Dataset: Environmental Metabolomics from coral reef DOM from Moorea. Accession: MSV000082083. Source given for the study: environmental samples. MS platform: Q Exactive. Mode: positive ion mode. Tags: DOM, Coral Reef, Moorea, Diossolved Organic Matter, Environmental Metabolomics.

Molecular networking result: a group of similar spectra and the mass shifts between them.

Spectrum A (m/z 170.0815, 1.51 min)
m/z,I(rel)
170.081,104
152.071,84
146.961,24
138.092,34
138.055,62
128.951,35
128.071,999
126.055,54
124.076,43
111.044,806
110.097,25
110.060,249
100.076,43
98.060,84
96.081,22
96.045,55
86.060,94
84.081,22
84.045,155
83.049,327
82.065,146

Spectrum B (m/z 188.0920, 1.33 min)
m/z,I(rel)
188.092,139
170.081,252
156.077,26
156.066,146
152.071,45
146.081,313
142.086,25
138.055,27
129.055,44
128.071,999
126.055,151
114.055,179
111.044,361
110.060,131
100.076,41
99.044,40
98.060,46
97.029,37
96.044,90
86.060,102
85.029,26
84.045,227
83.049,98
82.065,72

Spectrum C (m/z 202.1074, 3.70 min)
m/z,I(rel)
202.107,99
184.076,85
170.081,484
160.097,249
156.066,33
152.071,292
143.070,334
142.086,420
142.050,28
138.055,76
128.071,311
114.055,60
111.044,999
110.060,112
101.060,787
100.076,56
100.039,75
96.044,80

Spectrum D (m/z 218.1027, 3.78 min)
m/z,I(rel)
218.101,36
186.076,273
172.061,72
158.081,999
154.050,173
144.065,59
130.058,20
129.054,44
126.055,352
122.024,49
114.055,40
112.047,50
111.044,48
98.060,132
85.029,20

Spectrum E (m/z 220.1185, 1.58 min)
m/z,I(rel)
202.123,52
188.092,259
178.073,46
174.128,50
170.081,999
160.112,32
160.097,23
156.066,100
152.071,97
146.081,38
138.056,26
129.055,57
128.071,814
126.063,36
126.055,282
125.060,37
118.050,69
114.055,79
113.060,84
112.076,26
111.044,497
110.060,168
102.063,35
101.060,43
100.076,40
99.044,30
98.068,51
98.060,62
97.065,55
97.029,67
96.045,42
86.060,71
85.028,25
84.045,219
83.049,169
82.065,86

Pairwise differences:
E = B +CH4O (32.026)
B = A +H2O (18.010)
C = B +CH2 (14.015)
D = B +CH2O (30.011)

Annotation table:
B: Fragments: 170.081 C8H12NO3+, 146.081 C6H12NO3+, 128.071 C6H10NO2+, 111.044 C6H7O2+. C8H13NO4, [M+H]+: Alaremycin 2 or an isomer (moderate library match). CC(=O)NC(C)C(=O)CCC(=O)O. (Keto acids and derivatives)
E: Composition C9H18NO5+; not identified further. Likely class: Organooxygen compounds.
A: Composition C8H12NO3+; not identified further. May be an in-source fragment. Possibly an in-source product of E.
C: Assigned ions: 170.081 C8H12NO3+, 143.070 C7H11O3+, 142.086 C7H12NO2+, 128.071 C6H10NO2+, 111.044 C6H7O2+, 101.060 C5H9O2+. Composition C9H16NO4+; not identified further.
D: Likely formula C9H15NO5 ([M+H]+, ion C9H16NO5+).
